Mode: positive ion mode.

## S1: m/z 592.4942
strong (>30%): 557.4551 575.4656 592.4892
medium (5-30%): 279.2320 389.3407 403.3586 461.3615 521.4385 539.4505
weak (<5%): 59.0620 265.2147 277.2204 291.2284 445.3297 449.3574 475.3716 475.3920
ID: Likely formula C36H62O5 ([M+NH4]+, ion C36H66NO5+). Confidence 0.93. tR 2.7 min.
Peak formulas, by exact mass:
279.2320 C18H31O2+
389.3407 C26H45O2+
403.3586 C27H47O2+
461.3615 C29H49O4+
475.3920 C34H51O+
521.4385 C36H57O2+ (loss of H9NO3)
557.4551 C36H61O4+ (loss of H2O + NH3)
575.4656 C36H63O5+ (loss of NH3)
592.4892 C36H66NO5+ (precursor)

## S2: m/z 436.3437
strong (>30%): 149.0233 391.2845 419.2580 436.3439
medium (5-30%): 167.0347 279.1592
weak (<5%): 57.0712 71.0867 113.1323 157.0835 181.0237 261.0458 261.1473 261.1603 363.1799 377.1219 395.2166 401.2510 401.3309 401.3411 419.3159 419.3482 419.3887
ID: Likely formula C26H42O4 ([M+NH4]+, ion C26H46NO4+). Class: Benzene and substituted derivatives. Confidence 0.90. tR 2.8 min.
Peak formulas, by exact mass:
113.1323 C8H17+
149.0233 C8H5O3+
167.0347 C8H7O4+
279.1592 C16H23O4+
391.2845 C24H39O4+ (loss of C2H7N)
419.3159 C26H43O4+ (loss of NH3)
436.3439 C26H46NO4+ (precursor)

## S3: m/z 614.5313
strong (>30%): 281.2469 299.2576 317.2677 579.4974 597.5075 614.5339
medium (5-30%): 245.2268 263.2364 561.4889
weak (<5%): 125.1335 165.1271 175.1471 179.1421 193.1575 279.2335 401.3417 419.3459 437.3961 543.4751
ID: Likely formula C36H68O6 ([M+NH4]+, ion C36H72NO6+). Confidence 0.91. tR 2.8 min.
Peak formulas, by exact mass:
245.2268 C18H29+
263.2364 C18H31O+
281.2469 C18H33O2+
299.2576 C18H35O3+
317.2677 C18H37O4+
561.4889 C36H65O4+ (loss of 2 H2O + NH3)
579.4974 C36H67O5+ (loss of H2O + NH3)
597.5075 C36H69O6+ (loss of NH3)
614.5339 C36H72NO6+ (precursor)

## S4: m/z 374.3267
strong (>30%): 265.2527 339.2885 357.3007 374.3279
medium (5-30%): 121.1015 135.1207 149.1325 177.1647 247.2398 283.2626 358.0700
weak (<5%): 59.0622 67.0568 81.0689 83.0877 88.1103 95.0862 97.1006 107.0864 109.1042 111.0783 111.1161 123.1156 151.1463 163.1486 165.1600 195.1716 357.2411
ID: [M+NH4]+ of MG 18:1, C21H40O4. Confidence 0.90. tR 3.0 min.
Peak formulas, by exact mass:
121.1015 C9H13+
149.1325 C11H17+
177.1647 C13H21+
265.2527 C18H33O+
283.2626 C18H35O2+ (loss of C3H9NO2)
339.2885 C21H39O3+ (loss of H2O + NH3)
357.3007 C21H41O4+ (loss of NH3)
374.3279 C21H44NO4+ (precursor)

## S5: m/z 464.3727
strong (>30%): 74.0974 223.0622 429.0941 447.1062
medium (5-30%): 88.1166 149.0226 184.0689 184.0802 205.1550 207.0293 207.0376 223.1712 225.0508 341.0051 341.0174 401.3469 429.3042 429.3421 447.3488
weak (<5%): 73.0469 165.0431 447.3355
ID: Unknown. tR 3.0 min.

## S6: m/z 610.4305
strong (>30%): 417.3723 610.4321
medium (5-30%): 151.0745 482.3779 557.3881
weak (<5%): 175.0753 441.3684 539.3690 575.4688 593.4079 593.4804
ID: The ion is C34H60NO8+. Class: Prenol lipids. Confidence 1.00. tR 3.0 min.
Peak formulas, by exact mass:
151.0745 C9H11O2+
417.3723 C28H49O2+
482.3779 C32H50O3+•
557.3881 C30H55NO8+•
593.4079 C34H57O8+ (loss of NH3)
610.4321 C34H60NO8+ (precursor)

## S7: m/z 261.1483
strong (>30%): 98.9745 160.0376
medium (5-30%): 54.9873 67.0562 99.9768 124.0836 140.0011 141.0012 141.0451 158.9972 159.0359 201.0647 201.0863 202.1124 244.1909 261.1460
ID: Unknown. tR 3.0 min.

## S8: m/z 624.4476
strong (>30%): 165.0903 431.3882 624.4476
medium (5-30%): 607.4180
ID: Likely formula C35H58O8 ([M+NH4]+, ion C35H62NO8+). Confidence 1.00. tR 3.2 min.
Peak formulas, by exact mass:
165.0903 C10H13O2+
431.3882 C29H51O2+
607.4180 C35H59O8+ (loss of NH3)
624.4476 C35H62NO8+ (precursor)
Structure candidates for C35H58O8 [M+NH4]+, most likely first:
Cc1c(C)c2c(c(C)c1OC1OC(C(=O)O)C(O)C(O)C1O)CCC(C)(CCCC(C)CCCC(C)CCCC(C)C)O2 (in silico) (0.23)
other (0.77)

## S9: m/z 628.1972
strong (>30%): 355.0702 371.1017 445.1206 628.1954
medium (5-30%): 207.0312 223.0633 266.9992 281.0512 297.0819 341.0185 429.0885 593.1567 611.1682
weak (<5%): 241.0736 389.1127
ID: Not annotated. tR 3.8 min.

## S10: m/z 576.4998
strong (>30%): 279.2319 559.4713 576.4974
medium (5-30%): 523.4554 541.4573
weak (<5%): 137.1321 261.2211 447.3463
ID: Likely formula C36H62O4 ([M+NH4]+, ion C36H66NO4+). Class: Fatty Acyls. Confidence 0.98. tR 4.1 min.
Peak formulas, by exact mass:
279.2319 C18H31O2+
541.4573 C36H61O3+ (loss of H2O + NH3)
559.4713 C36H63O4+ (loss of NH3)
576.4974 C36H66NO4+ (precursor)

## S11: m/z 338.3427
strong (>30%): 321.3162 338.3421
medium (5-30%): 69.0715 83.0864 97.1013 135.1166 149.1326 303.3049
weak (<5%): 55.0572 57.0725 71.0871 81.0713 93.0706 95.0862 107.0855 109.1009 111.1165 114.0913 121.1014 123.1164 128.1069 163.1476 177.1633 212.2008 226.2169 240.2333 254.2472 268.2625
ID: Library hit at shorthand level: FA 22:1 amide | C22H43NO | [M+H]+. tR 4.6 min.
Peak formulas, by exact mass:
83.0864 C6H11+
93.0706 C7H9+
95.0862 C7H11+
97.1013 C7H13+
107.0855 C8H11+
109.1009 C8H13+
111.1165 C8H15+
114.0913 C6H12NO+
121.1014 C9H13+
123.1164 C9H15+
128.1069 C7H14NO+
135.1166 C10H15+
149.1326 C11H17+
163.1476 C12H19+
177.1633 C13H21+
212.2008 C13H26NO+
226.2169 C14H28NO+
240.2333 C15H30NO+ (loss of C7H14)
254.2472 C16H32NO+ (loss of C6H12)
303.3049 C22H39+ (loss of H2O + NH3)
321.3162 C22H41O+ (loss of NH3)
338.3421 C22H44NO+ (precursor)

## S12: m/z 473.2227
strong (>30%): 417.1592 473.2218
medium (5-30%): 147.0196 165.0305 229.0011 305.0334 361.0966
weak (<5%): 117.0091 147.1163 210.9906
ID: No confident match or formula. tR 4.6 min.

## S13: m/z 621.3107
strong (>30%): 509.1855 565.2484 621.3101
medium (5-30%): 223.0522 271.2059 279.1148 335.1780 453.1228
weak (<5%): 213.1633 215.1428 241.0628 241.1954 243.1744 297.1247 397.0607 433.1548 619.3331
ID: Likely formula C33H50O7P2 ([M+H]+, ion C33H51O7P2+). Confidence 0.94. tR 4.8 min.
Peak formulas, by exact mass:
215.1428 C15H19O+
223.0522 C11H12O3P+
271.2059 C19H27O+
397.0607 C17H19O7P2+
433.1548 C19H31O7P2+
453.1228 C21H27O7P2+
509.1855 C25H35O7P2+
565.2484 C29H43O7P2+ (loss of C4H8)
621.3101 C33H51O7P2+ (precursor)
Structure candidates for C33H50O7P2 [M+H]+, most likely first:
CC(C)(C)c1ccc(OP2OCC3(CO2)COP(=O)(Oc2ccc(C(C)(C)C)cc2C(C)(C)C)OC3)c(C(C)(C)C)c1 (0.30)
CC(C)(C)c1ccc(OP2(=O)OCC3(CO2)COP(=O)(c2ccc(C(C)(C)C)cc2C(C)(C)C)OC3)c(C(C)(C)C)c1 (in silico) (0.04)
other (0.66)

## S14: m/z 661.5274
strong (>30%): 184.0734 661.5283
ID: Likely formula C36H73N2O6P ([M+H]+, ion C36H74N2O6P+). Confidence 0.99. tR 4.8 min.
Peak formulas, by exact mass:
184.0734 C5H15NO4P+
661.5283 C36H74N2O6P+ (precursor)

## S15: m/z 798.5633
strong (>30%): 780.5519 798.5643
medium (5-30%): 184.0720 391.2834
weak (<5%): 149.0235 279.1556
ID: Likely formula C44H80NO9P ([M+H]+, ion C44H81NO9P+). Confidence 0.91. tR 5.0 min.
Peak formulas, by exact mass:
149.0235 C8H5O3+
184.0720 C5H15NO4P+
391.2834 C24H39O4+
780.5519 C44H79NO8P+ (loss of H2O)
798.5643 C44H81NO9P+ (precursor)

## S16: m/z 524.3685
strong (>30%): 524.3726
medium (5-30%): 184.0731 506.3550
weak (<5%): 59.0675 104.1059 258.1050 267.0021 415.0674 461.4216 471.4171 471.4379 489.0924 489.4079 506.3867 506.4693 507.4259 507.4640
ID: [M+H]+ of LPC 18:0, C26H54NO7P (rule-based lipid annotation). The spectrum gives chain length, not branching or attachment site. tR 5.1 min.
Peak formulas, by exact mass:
104.1059 C5H14NO+
184.0731 C5H15NO4P+
524.3726 C26H55NO7P+ (precursor)

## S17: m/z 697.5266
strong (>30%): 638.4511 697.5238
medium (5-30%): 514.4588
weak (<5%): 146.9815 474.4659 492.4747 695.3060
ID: [M+Na]+ of SM 32:1;O2, C37H75N2O6P. Confidence 0.96. tR 5.2 min.
Peak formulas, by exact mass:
638.4511 C34H66NNaO6P+ (loss of C3H9N)
697.5238 C37H75N2NaO6P+ (precursor)

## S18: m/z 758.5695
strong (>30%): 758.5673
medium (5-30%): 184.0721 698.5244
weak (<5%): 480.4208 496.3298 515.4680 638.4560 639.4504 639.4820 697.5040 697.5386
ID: phosphatidylcholine; PC 34:2; C42H80NO8P; [M+H]+. Sum composition; the individual chains are not resolved. tR 5.2 min.
Peak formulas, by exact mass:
184.0721 C5H15NO4P+
515.4680 C31H63O5+
698.5244 C40H75O7P+•
758.5673 C42H81NO8P+ (precursor)

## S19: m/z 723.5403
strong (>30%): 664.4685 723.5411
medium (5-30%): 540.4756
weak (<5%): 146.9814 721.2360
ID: Likely formula C39H77N2O6P ([M+Na]+, ion C39H77N2NaO6P+). Confidence 0.97. tR 5.3 min.
Peak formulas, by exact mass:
664.4685 C36H68NNaO6P+ (loss of C3H9N)
723.5411 C39H77N2NaO6P+ (precursor)

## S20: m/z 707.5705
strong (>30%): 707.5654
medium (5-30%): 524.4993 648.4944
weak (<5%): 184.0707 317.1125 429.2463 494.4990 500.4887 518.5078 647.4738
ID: Not annotated. tR 5.4 min.

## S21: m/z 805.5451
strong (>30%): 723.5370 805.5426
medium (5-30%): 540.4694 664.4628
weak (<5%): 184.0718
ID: No annotation. tR 5.4 min.

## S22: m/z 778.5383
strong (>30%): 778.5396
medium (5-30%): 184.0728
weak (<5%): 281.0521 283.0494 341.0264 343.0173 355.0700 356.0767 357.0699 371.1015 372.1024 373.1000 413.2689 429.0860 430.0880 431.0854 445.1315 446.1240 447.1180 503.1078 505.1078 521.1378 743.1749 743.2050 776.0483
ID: [M+H]+ of PC 36:6, C44H76NO8P (rule-based lipid annotation). Only the total of carbons and double bonds is known. tR 5.4 min.
Peak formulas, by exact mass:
184.0728 C5H15NO4P+
371.1015 C20H20O5P+
778.5396 C44H77NO8P+ (precursor)

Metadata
Study design: Serum from people with fatty liver disease (NAFLD/NASH) was collected at baseline and after 1 and 12 months of subcutaneous leptin treatment. The study asks how the serum metabolome changes during leptin administration.
Method: positive mode QTOF
Run type: pooled QC
Project: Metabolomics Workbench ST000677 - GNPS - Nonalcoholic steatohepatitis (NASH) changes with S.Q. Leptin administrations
